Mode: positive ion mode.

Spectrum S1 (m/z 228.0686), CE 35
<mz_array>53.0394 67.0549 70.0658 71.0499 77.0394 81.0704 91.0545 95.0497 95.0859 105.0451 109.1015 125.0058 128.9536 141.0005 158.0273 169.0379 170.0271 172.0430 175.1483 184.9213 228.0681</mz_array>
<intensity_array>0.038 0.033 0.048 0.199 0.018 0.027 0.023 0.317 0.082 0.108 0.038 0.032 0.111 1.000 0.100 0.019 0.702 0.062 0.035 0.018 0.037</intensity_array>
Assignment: Likely formula C10H13NO3S ([M+H]+, ion C10H14NO3S+). Class: Benzene and substituted derivatives. Confidence 0.97. Retention time: 23.0 min.
Ranked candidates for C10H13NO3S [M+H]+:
  N-(3-oxobutyl)benzenesulfonamide, CC(=O)CCNS(=O)(=O)c1ccccc1 0.17
  something else 0.83
Peak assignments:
  70.0658 = C4H8N+
  71.0499 = C4H7O+
  95.0497 = C6H7O+
  95.0859 = C7H11+
  141.0005 = C6H5O2S+ (C4H9NO lost)
  158.0273 = C6H8NO2S+ (C4H6O lost)
  170.0271 = C7H8NO2S+ (C3H6O lost)
  172.0430 = C7H10NO2S+ (C3H4O lost)
  228.0681 = C10H14NO3S+ (precursor)

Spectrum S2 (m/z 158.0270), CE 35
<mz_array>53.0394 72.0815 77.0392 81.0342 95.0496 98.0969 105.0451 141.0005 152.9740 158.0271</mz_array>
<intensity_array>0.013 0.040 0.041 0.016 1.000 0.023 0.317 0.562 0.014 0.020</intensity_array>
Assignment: Benzenesulfonamide, C6H7NO2S, [M+H]+, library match (level 2). SMILES N=S(=O)(O)c1ccccc1 No standard was run, so an isomer is possible. Retention time: 22.6 min.
Peak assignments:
  53.0394 = C4H5+
  77.0392 = C6H5+ phenyl
  81.0342 = C5H5O+ (CH3NOS lost)
  95.0496 = C6H7O+ (HNOS lost)
  141.0005 = C6H5O2S+ (NH3 lost)
  158.0271 = C6H8NO2S+ (precursor)

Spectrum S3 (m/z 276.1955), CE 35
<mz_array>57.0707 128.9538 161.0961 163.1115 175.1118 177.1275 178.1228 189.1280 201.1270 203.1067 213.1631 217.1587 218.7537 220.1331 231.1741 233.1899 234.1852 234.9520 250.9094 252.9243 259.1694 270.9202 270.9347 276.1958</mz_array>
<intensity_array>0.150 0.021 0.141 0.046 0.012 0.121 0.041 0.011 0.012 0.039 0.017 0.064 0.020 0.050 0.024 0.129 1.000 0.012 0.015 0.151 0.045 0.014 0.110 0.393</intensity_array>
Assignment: The ion is C17H26NO2+. Confidence 0.93. Retention time: 22.7 min.
Ranked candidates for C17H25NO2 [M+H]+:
  CC(C)(C)c1cc(C2CC(=O)N2)cc(C(C)(C)C)c1O (in silico) 0.10
  3-(3,5-ditert-butyl-2-hydroxyphenyl)prop-2-enamide, CC(C)(C)c1cc(C=CC(N)=O)c(O)c(C(C)(C)C)c1 0.03
  something else 0.87
Peak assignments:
  57.0707 = C4H9+
  161.0961 = C11H13O+
  163.1115 = C11H15O+
  177.1275 = C12H17O+ (C5H9NO lost)
  178.1228 = C11H16NO+ (C6H10O lost)
  217.1587 = C15H21O+ (C2H5NO lost)
  220.1331 = C13H18NO2+ (C4H8 lost)
  233.1899 = C16H25O+ (HNCO lost)
  234.1852 = C15H24NO+ (C2H2O lost)
  259.1694 = C17H23O2+ (NH3 lost)
  276.1958 = C17H26NO2+ (precursor)

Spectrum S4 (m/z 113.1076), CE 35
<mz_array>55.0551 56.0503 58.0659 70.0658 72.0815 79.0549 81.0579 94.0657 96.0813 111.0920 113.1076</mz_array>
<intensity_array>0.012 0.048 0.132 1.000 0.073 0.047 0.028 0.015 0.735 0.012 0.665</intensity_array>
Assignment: Likely formula C6H12N2 ([M+H]+, ion C6H13N2+). Confidence 0.96. Retention time: 22.9 min.
Peak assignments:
  56.0503 = C3H6N+ (C3H7N lost)
  58.0659 = C3H8N+ (C3H5N lost)
  70.0658 = C4H8N+ (C2H5N lost)
  72.0815 = C4H10N+ (C2H3N lost)
  96.0813 = C6H10N+ (NH3 lost)
  113.1076 = C6H13N2+ (precursor)

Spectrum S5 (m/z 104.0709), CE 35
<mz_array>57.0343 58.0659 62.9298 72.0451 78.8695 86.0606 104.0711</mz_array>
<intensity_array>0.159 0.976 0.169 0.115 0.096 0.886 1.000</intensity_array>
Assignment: Likely formula C4H9NO2 ([M+H]+, ion C4H10NO2+). Class: Carboxylic acids and derivatives. Confidence 0.97. Retention time: 23.0 min.
Ranked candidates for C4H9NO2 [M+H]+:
  3-aminoisobutanoic acid, CC(CN)C(=O)O 0.46
  something else 0.54
Peak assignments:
  57.0343 = C3H5O+ (CH5NO lost)
  58.0659 = C3H8N+ (CH2O2 lost)
  72.0451 = C3H6NO+ (CH4O lost)
  86.0606 = C4H8NO+ (H2O lost)
  104.0711 = C4H10NO2+ (precursor)

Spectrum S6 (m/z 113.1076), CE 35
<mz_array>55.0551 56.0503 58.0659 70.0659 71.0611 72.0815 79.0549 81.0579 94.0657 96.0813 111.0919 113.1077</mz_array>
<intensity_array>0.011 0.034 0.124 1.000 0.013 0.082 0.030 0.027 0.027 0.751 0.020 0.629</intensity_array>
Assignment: Likely formula C6H12N2 ([M+H]+, ion C6H13N2+). Confidence 0.96. Retention time: 22.7 min.
Peak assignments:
  58.0659 = C3H8N+ (C3H5N lost)
  70.0659 = C4H8N+ (C2H5N lost)
  72.0815 = C4H10N+ (C2H3N lost)
  96.0813 = C6H10N+ (NH3 lost)
  113.1077 = C6H13N2+ (precursor)

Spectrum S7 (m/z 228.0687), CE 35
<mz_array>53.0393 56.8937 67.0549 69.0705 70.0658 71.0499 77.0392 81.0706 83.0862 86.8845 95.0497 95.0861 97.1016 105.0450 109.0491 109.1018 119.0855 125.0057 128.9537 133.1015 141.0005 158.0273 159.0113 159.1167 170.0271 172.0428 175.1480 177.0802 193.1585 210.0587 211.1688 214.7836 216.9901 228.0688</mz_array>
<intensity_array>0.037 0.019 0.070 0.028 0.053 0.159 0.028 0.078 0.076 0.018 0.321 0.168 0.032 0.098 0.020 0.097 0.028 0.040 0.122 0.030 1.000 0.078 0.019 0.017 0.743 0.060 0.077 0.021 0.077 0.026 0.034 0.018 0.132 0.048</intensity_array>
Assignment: Likely formula C10H13NO3S ([M+H]+, ion C10H14NO3S+). Class: Benzene and substituted derivatives. Confidence 0.94. Retention time: 22.8 min.
Ranked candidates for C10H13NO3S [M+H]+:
  N-(3-oxobutyl)benzenesulfonamide, CC(=O)CCNS(=O)(=O)c1ccccc1 0.16
  something else 0.84
Peak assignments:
  67.0549 = C5H7+
  70.0658 = C4H8N+
  71.0499 = C4H7O+
  81.0706 = C6H9+
  83.0862 = C6H11+
  95.0497 = C6H7O+
  95.0861 = C7H11+
  109.1018 = C8H13+
  141.0005 = C6H5O2S+ (C4H9NO lost)
  158.0273 = C6H8NO2S+ (C4H6O lost)
  170.0271 = C7H8NO2S+ (C3H6O lost)
  172.0428 = C7H10NO2S+ (C3H4O lost)
  228.0688 = C10H14NO3S+ (precursor)

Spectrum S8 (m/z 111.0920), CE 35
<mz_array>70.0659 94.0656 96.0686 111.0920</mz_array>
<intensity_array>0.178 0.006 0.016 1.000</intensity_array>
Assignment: The ion is C6H11N2+. Confidence 0.99. Retention time: 22.7 min.
Peak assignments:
  70.0659 = C4H8N+ (C2H3N lost)
  111.0920 = C6H11N2+ (precursor)

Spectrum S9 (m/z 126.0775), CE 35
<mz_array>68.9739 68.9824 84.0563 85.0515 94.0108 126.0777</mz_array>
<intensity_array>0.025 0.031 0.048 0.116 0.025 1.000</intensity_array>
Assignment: The ion is C4H8N5+. Confidence 1.00. Retention time: 23.0 min.
Peak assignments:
  84.0563 = C3H6N3+ (CH2N2 lost)
  126.0777 = C4H8N5+ (precursor)

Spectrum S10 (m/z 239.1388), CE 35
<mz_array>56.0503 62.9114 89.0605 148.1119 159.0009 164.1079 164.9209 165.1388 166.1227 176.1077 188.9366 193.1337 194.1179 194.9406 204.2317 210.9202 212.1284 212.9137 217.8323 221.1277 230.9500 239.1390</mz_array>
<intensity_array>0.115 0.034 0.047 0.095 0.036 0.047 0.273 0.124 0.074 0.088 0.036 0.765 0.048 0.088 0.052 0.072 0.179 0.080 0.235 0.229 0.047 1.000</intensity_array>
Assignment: The ion is C12H19N2O3+. Confidence 0.93. Retention time: 22.7 min.
Peak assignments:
  56.0503 = C3H6N+
  148.1119 = C10H14N+ (C2H5NO3 lost)
  164.1079 = C10H14NO+ (C2H5NO2 lost)
  165.1388 = C10H17N2+ (C2H2O3 lost)
  166.1227 = C10H16NO+ (C2H3NO2 lost)
  176.1077 = C11H14NO+ (CH5NO2 lost)
  193.1337 = C11H17N2O+ (CH2O2 lost)
  194.1179 = C11H16NO2+ (CH3NO lost)
  212.1284 = C11H18NO3+ (HCN lost)
  239.1390 = C12H19N2O3+ (precursor)

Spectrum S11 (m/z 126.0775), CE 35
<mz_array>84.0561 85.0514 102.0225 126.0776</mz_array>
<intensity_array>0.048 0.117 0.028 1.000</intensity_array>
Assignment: The ion is C4H8N5+. Class: Triazines. Confidence 1.00. Retention time: 22.6 min.
Peak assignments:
  84.0561 = C3H6N3+ (CH2N2 lost)
  126.0776 = C4H8N5+ (precursor)

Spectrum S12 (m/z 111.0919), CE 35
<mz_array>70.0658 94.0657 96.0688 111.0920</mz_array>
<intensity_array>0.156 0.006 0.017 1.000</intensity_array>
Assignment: The ion is C6H11N2+. Confidence 0.99. Retention time: 22.9 min.
Peak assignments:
  70.0658 = C4H8N+ (C2H3N lost)
  111.0920 = C6H11N2+ (precursor)

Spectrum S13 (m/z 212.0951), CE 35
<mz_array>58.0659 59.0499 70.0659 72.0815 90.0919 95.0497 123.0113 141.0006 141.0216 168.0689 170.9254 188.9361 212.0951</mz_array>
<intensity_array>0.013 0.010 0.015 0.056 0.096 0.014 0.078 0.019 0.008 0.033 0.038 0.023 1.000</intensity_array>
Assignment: The ion is C7H18NO4S+. Class: Organic sulfonic acids and derivatives. Confidence 1.00. Retention time: 22.9 min.
Ranked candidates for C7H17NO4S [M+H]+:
  C[N+](C)(CCO)CCCS(=O)(=O)[O-] 0.30
  something else 0.70
Peak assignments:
  58.0659 = C3H8N+
  59.0499 = C3H7O+
  70.0659 = C4H8N+
  72.0815 = C4H10N+
  90.0919 = C4H12NO+
  95.0497 = C6H7O+
  123.0113 = C3H7O3S+ (C4H11NO lost)
  141.0216 = C3H9O4S+ (C4H9N lost)
  168.0689 = C5H14NO3S+ (C2H4O lost)
  212.0951 = C7H18NO4S+ (precursor)

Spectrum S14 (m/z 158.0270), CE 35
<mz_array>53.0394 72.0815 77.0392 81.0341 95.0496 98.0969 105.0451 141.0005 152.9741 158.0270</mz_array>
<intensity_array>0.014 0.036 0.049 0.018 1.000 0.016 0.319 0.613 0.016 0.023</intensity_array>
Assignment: [M+H]+ of Benzenesulfonamide (C6H7NO2S); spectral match. N=S(=O)(O)c1ccccc1. Retention time: 22.8 min.
Peak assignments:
  53.0394 = C4H5+
  77.0392 = C6H5+ phenyl
  81.0341 = C5H5O+ (CH3NOS lost)
  95.0496 = C6H7O+ (HNOS lost)
  141.0005 = C6H5O2S+ (NH3 lost)
  158.0270 = C6H8NO2S+ (precursor)

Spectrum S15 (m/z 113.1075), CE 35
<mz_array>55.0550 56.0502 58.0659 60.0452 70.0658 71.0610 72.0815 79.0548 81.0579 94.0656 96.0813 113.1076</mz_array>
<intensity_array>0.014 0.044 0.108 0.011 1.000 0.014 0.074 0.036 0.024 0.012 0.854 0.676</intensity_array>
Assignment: Likely formula C6H12N2 ([M+H]+, ion C6H13N2+). Confidence 0.96. Retention time: 23.0 min.
Peak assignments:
  56.0502 = C3H6N+ (C3H7N lost)
  58.0659 = C3H8N+ (C3H5N lost)
  70.0658 = C4H8N+ (C2H5N lost)
  72.0815 = C4H10N+ (C2H3N lost)
  96.0813 = C6H10N+ (NH3 lost)
  113.1076 = C6H13N2+ (precursor)

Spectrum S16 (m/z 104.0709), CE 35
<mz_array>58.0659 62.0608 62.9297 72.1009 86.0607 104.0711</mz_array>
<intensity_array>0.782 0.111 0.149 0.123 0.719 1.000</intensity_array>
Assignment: The ion is C4H10NO2+. Confidence 0.95. Retention time: 22.7 min.
Peak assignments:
  58.0659 = C3H8N+ (CH2O2 lost)
  62.0608 = C2H8NO+ (C2H2O lost)
  86.0607 = C4H8NO+ (H2O lost)
  104.0711 = C4H10NO2+ (precursor)

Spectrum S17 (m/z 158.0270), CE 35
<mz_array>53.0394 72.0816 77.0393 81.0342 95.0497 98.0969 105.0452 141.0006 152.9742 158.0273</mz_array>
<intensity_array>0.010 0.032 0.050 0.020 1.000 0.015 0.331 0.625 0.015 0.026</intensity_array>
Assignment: Neutral formula C6H7NO2S ([M+H]+); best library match Benzenesulfonamide, SMILES N=S(=O)(O)c1ccccc1. Regioisomers cannot be ruled out by MS2. Retention time: 23.0 min.
Peak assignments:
  53.0394 = C4H5+
  77.0393 = C6H5+ phenyl
  81.0342 = C5H5O+ (CH3NOS lost)
  95.0497 = C6H7O+ (HNOS lost)
  141.0006 = C6H5O2S+ (NH3 lost)
  158.0273 = C6H8NO2S+ (precursor)

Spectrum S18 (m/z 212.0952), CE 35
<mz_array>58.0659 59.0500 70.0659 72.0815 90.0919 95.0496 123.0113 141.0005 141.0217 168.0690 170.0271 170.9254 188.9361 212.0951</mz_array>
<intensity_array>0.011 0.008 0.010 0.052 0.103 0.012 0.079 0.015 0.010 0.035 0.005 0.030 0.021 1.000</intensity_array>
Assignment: The ion is C7H18NO4S+. Class: Organic sulfonic acids and derivatives. Confidence 1.00. Retention time: 22.7 min.
Ranked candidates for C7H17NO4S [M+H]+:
  C[N+](C)(CCO)CCCS(=O)(=O)[O-] 0.30
  something else 0.70
Peak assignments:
  58.0659 = C3H8N+
  59.0500 = C3H7O+
  70.0659 = C4H8N+
  72.0815 = C4H10N+
  90.0919 = C4H12NO+
  95.0496 = C6H7O+
  123.0113 = C3H7O3S+ (C4H11NO lost)
  141.0217 = C3H9O4S+ (C4H9N lost)
  168.0690 = C5H14NO3S+ (C2H4O lost)
  212.0951 = C7H18NO4S+ (precursor)

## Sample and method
Instrument: Q Exactive
Preparation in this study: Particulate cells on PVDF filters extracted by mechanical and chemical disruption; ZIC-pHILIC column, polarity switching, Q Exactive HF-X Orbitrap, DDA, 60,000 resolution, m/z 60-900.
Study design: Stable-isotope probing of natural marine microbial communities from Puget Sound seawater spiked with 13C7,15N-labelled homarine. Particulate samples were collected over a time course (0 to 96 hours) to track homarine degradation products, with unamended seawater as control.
Run details: latitude and longitude as deposited: 48.15 N, 123.01 W; dose: 90 nM; material: marine particulate matter on filter; time: 24 hours; treatment: 13C7,15N-labelled homarine; setting: Puget Sound seawater, 8 m depth, summer; method: HILIC positive mode DDA
Project: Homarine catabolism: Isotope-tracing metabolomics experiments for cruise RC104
